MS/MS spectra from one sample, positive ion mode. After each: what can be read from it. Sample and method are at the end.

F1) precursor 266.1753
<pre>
85.065|6% "C5H9O+"
94.066|12% "C6H8N+"
110.060|5% "C6H8NO+"
122.060|21% "C7H8NO+"
164.107|15% "C10H14NO+"
182.118|6% "C10H16NO2+"
206.154|9% "C13H20NO+"
216.138|20% "C14H18NO+"
220.170|33% "C14H22NO+"
225.196|7%
230.154|7% "C15H20NO+"
234.149|100% "C14H20NO2+"
238.180|6% "C14H24NO2+"
248.165|21% "C15H22NO2+"
266.175|29% "precursor"
</pre>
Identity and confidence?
The ion is C15H24NO3+. Confidence 1.00. RT = 4.9 min

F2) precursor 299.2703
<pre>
81.071|12% "C6H9+"
93.071|11% "C7H9+"
95.086|16% "C7H11+"
105.071|8% "C8H9+"
107.086|17% "C8H11+"
109.102|11% "C8H13+"
119.087|8% "C9H11+"
121.102|8% "C9H13+"
125.097|9% "C8H13O+"
130.159|100% "C8H20N+"
133.102|9% "C10H13+"
145.102|8% "C11H13+"
157.102|9% "C12H13+"
170.119|9% "C9H16NO2+"
171.118|8%
221.155|9%
254.249|13% "C16H32NO+"
267.160|12%
268.265|8%
281.155|10%
282.243|59% "C17H32NO2+"
299.272|36% "precursor"
</pre>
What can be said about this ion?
Best formula C17H34N2O2 as [M+H]+; not identified further. RT = 5.0 min

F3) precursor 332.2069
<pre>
114.055|11% "C5H8NO2+"
129.019|6% "C5H5O4+"
156.066|100% "C7H10NO3+"
184.061|5%
230.139|14% "C11H20NO4+"
235.005|5%
277.216|4%
</pre>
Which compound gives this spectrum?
Likely formula C16H29NO6 ([M+H]+, ion C16H30NO6+). Confidence 0.95. RT = 5.0 min

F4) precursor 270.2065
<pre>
84.081|16% "C5H10N+"
86.097|70% "C5H12N+"
107.086|5% "C8H11+"
112.076|7% "C6H10NO+"
125.096|4% "C8H13O+"
153.091|5% "C9H13O2+"
210.185|13% "C13H24NO+"
238.180|100% "C14H24NO2+"
270.206|42% "precursor"
</pre>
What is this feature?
The ion is C15H28NO3+. Confidence 1.00. RT = 5.0 min

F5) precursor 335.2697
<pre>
275.248|16% "C18H31N2+"
303.243|89% "C19H31N2O+"
335.270|100% "precursor"
</pre>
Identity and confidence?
The ion is C20H35N2O2+. Confidence 0.99. RT = 5.0 min

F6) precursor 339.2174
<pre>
81.071|11% "C6H9+"
83.086|13% "C6H11+"
93.070|10% "C7H9+"
95.086|14% "C7H11+"
99.081|24% "C6H11O+"
105.070|9% "C8H9+"
107.086|9% "C8H11+"
111.045|18% "C6H7O2+"
112.076|10%
121.102|12% "C9H13+"
131.086|11% "C10H11+"
139.076|21% "C8H11O2+"
149.096|10% "C10H13O+"
165.128|36% "C11H17O+"
167.107|11% "C10H15O2+"
191.107|11% "C12H15O2+"
205.122|27% "C13H17O2+"
219.138|35% "C14H19O2+"
223.133|11%
303.196|21% "C19H27O3+"
321.206|100% "C19H29O4+"
339.216|31% "precursor"
</pre>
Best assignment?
The ion is C19H31O5+. Confidence 0.99. RT = 5.1 min

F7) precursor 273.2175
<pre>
81.071|8% "C6H9+"
83.050|6% "C5H7O+"
95.086|16% "C7H11+"
100.076|29% "C5H10NO+"
109.102|9% "C8H13+"
111.045|22% "C6H7O2+"
111.081|7% "C7H11O+"
121.102|5% "C9H13+"
130.159|17% "C8H20N+"
135.117|8% "C10H15+"
145.101|8% "C11H13+"
151.148|7% "C11H19+"
153.128|17% "C10H17O+"
156.139|100% "C9H18NO+"
163.112|27% "C11H15O+"
173.096|6%
179.143|6% "C12H19O+"
181.122|30% "C11H17O2+"
191.107|32%
209.117|18%
227.128|37%
273.218|20% "precursor"
</pre>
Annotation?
Likely formula C14H28N2O3 ([M+H]+, ion C14H29N2O3+). Confidence 0.90. RT = 5.1 min

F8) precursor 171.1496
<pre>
79.055|4% "C6H7+"
83.050|4% "C5H7O+"
83.086|19% "C6H11+"
89.072|76% "C3H9N2O+"
93.071|4% "C7H9+"
97.065|4% "C6H9O+"
97.102|6% "C7H13+"
99.081|9% "C6H11O+"
100.113|20% "C6H14N+"
139.112|10%
171.150|100% "precursor"
</pre>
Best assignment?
Likely formula C9H18N2O ([M+H]+, ion C9H19N2O+). Confidence 0.94. RT = 5.1 min

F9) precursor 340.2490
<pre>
81.071|48% "C6H9+"
93.071|86% "C7H9+"
95.086|74% "C7H11+"
105.070|52% "C8H9+"
107.086|50% "C8H11+"
109.102|27% "C8H13+"
119.086|49% "C9H11+"
121.102|78% "C9H13+"
131.086|40% "C10H11+"
133.101|100% "C10H13+"
135.117|25% "C10H15+"
145.101|40% "C11H13+"
147.117|27% "C11H15+"
151.112|37% "C10H15O+"
159.117|46% "C12H15+"
161.133|44% "C12H17+"
171.117|22% "C13H15+"
175.149|35% "C13H19+"
227.180|26% "C17H23+"
247.170|47% "C16H23O2+"
287.201|84% "C19H27O2+"
305.211|71%
</pre>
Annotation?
The ion is C19H34NO4+. Confidence 1.00. RT = 5.1 min

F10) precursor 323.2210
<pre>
81.071|38% "C6H9+"
91.055|18% "C7H7+"
93.071|100% "C7H9+"
94.074|30%
95.086|39% "C7H11+"
105.071|32% "C8H9+"
107.086|30% "C8H11+"
109.102|25% "C8H13+"
119.086|31% "C9H11+"
121.102|64% "C9H13+"
133.102|60% "C10H13+"
134.105|31%
137.096|16% "C9H13O+"
145.102|20% "C11H13+"
151.112|22% "C10H15O+"
159.117|17% "C12H15+"
161.133|38% "C12H17+"
175.148|27% "C13H19+"
207.139|26% "C13H19O2+"
251.125|19%
287.201|26% "C19H27O2+"
305.212|41% "C19H29O3+"
</pre>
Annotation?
Tentative composition C19H31O4+. Confidence 0.89. RT = 5.2 min

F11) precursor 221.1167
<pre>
105.071|6% "C8H9+"
133.065|5% "C9H9O+"
161.060|13% "C10H9O2+"
165.055|5% "C9H9O3+"
174.068|5%
203.107|100% "C13H15O2+"
221.115|18%
</pre>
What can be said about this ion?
Likely formula C13H16O3 ([M+H]+, ion C13H17O3+). Confidence 0.92. RT = 5.2 min

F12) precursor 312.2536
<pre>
81.071|15% "C6H9+"
83.086|10% "C6H11+"
93.071|4% "C7H9+"
95.086|28% "C7H11+"
97.102|4% "C7H13+"
99.081|80% "C6H11O+"
109.102|9% "C8H13+"
121.102|10% "C9H13+"
133.102|5% "C10H13+"
135.117|4% "C10H15+"
151.148|15% "C11H19+"
161.133|17% "C12H17+"
197.154|30% "C12H21O2+"
214.180|69% "C12H24NO2+"
215.164|100% "C12H23O3+"
271.227|11% "C16H31O3+"
277.216|19% "C18H29O2+"
295.227|7%
312.253|8% "precursor"
</pre>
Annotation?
The ion is C18H34NO3+. Confidence 0.99. RT = 5.2 min

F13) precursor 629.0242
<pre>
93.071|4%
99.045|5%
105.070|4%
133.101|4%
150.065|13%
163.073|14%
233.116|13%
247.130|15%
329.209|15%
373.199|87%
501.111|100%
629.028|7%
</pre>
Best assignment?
Unknown. RT = 5.2 min

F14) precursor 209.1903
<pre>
81.071|16% "C6H9+"
83.086|20% "C6H11+"
84.960|8%
85.102|16% "C6H13+"
93.071|20% "C7H9+"
95.086|39% "C7H11+"
97.065|9% "C6H9O+"
99.044|9%
107.086|39% "C8H11+"
109.102|29% "C8H13+"
111.081|15% "C7H11O+"
121.102|25% "C9H13+"
125.096|44% "C8H13O+"
133.101|9%
135.080|8%
135.117|42% "C10H15+"
149.096|8%
149.133|13% "C11H17+"
153.092|16%
153.128|78% "C10H17O+"
167.143|11% "C11H19O+"
209.190|100% "precursor"
</pre>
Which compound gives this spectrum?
The ion is C14H25O+. Confidence 1.00. RT = 5.2 min

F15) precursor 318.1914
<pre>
113.060|100% "C6H9O2+"
121.102|4% "C9H13+"
149.096|11% "C10H13O+"
177.091|12%
209.117|10% "C12H17O3+"
237.112|7% "C13H17O4+"
269.139|6% "C14H21O5+"
</pre>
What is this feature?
Likely formula C15H24O6 ([M+NH4]+, ion C15H28NO6+). Confidence 0.95. RT = 5.2 min.
Candidates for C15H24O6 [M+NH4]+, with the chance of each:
- 2-[2-(2-prop-2-enoyloxypropoxy)propoxy]propyl prop-2-enoate, C=CC(=O)OCC(C)OCC(C)OCC(C)OC(=O)C=C: 0.07
- C=C(C)C(=O)OCCOCCCOCCOC(=O)C(=C)C: 0.04
- not listed: 0.89

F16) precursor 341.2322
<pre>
81.071|12% "C6H9+"
91.055|9% "C7H7+"
93.071|14% "C7H9+"
95.086|14% "C7H11+"
97.065|8% "C6H9O+"
105.070|7% "C8H9+"
107.086|11% "C8H11+"
109.065|10% "C7H9O+"
109.102|10% "C8H13+"
119.086|11% "C9H11+"
121.102|7% "C9H13+"
123.081|8% "C8H11O+"
131.086|7% "C10H11+"
133.102|9% "C10H13+"
145.102|8% "C11H13+"
165.128|8% "C11H17O+"
167.106|6%
221.155|10%
277.217|30%
287.202|8% "C19H27O2+"
305.211|100% "C19H29O3+"
323.223|19% "C19H31O4+"
</pre>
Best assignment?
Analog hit: FA 18:2;O3 | [M+H-H2O]+ | delta +30.0106 | +CH2O. (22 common, 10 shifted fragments) Ion formula C19H33O5+. The formula is firmer than the structure. RT = 5.2 min

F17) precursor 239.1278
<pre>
81.034|16% "C5H5O+"
123.044|61% "C7H7O2+"
161.133|4% "C12H17+"
179.107|100% "C11H15O2+"
179.141|5%
207.102|8% "C12H15O3+"
207.139|5%
221.154|5%
239.128|41% "precursor"
</pre>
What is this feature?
Likely formula C13H18O4 ([M+H]+, ion C13H19O4+). Confidence 0.97. RT = 5.2 min

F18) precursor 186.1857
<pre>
114.957|1%
130.123|12% "C7H16NO+"
130.159|26% "C8H20N+"
186.186|100% "precursor"
</pre>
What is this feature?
Likely formula C11H23NO ([M+H]+, ion C11H24NO+). Class: Carboxylic acids and derivatives. Confidence 0.98. RT = 5.2 min.
Candidates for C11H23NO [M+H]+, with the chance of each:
- N,N-dibutylpropanamide, CCCCN(CCCC)C(=O)CC: 0.20
- not listed: 0.80

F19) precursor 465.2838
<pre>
81.071|2% "C6H9+"
95.086|4% "C7H11+"
105.070|2% "C8H9+"
107.086|3% "C8H11+"
109.066|4% "C7H9O+"
109.102|3% "C8H13+"
119.086|2% "C9H11+"
121.102|3% "C9H13+"
133.102|4% "C10H13+"
135.117|2% "C10H15+"
145.102|2% "C11H13+"
149.096|2% "C10H13O+"
159.117|2% "C12H15+"
167.106|3%
193.123|3% "C12H17O2+"
237.110|3% "C11H18NaO4+"
259.169|2% "C15H24NaO2+"
303.194|6% "C17H28NaO3+"
321.169|4% "C16H26NaO5+"
321.205|12% "C17H30NaO4+"
447.272|29% "C24H40NaO6+"
465.284|100% "precursor"
</pre>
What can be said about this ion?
Likely formula C24H42O7 ([M+Na]+, ion C24H42NaO7+). Confidence 0.94. RT = 5.3 min

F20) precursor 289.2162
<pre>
79.055|14% "C6H7+"
81.071|14% "C6H9+"
93.071|16% "C7H9+"
95.086|16% "C7H11+"
105.070|27% "C8H9+"
107.086|24% "C8H11+"
119.086|31% "C9H11+"
121.065|23% "C8H9O+"
121.102|11% "C9H13+"
131.086|13% "C10H11+"
133.101|15% "C10H13+"
135.081|17% "C9H11O+"
145.101|15% "C11H13+"
147.117|11% "C11H15+"
159.081|12% "C11H11O+"
159.117|10% "C12H15+"
161.133|18% "C12H17+"
163.112|16% "C11H15O+"
177.128|38% "C12H17O+"
187.148|10% "C14H19+"
261.222|42% "C18H29O+"
289.216|100% "precursor"
</pre>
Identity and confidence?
The ion is C19H29O2+. Confidence 1.00. RT = 5.3 min

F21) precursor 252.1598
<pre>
81.071|5% "C6H9+"
85.066|99% "C5H9O+"
93.070|4% "C7H9+"
94.066|35% "C6H8N+"
95.086|5% "C7H11+"
99.045|6% "C5H7O2+"
107.086|5% "C8H11+"
136.076|22% "C8H10NO+"
150.092|8% "C9H12NO+"
168.102|85% "C9H14NO2+"
170.118|6% "C9H16NO2+"
178.123|15% "C11H16NO+"
192.138|27%
202.123|20% "C13H16NO+"
220.133|36% "C13H18NO2+"
234.152|7%
252.160|100% "precursor"
</pre>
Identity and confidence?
Likely formula C14H21NO3 ([M+H]+, ion C14H22NO3+). Confidence 0.90. RT = 5.3 min

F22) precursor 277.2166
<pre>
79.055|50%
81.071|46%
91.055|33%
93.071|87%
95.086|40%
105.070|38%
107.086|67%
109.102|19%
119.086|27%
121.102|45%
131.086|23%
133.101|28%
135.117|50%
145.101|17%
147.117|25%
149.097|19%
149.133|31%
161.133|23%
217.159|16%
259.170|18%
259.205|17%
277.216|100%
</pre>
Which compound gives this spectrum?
No confident match or formula. RT = 5.3 min

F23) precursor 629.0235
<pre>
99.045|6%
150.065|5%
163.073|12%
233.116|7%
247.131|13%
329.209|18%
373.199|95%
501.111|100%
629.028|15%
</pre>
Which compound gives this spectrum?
Not annotated. RT = 5.3 min

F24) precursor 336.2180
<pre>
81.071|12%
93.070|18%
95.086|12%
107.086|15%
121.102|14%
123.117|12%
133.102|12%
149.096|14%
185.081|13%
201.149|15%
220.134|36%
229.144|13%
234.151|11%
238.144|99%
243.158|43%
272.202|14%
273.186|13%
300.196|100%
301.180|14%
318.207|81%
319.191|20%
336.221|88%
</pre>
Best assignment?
No annotation. RT = 5.3 min

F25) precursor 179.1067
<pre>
81.071|5% "C6H9+"
95.050|53% "C6H7O+"
95.086|5% "C7H11+"
105.070|4% "C8H9+"
119.086|5% "C9H11+"
133.102|5% "C10H13+"
137.060|100% "C8H9O2+"
151.112|5% "C10H15O+"
179.107|21% "precursor"
</pre>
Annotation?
Likely formula C11H14O2 ([M+H]+, ion C11H15O2+). Confidence 0.84. RT = 5.3 min

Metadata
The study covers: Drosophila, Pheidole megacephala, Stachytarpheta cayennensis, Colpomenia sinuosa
Instrument: Q Exactive
Latitude and longitude as deposited: 21.64 N, 158.07 W
Material: seawater dissolved organic matter
Extract: methanol (100%)
Method: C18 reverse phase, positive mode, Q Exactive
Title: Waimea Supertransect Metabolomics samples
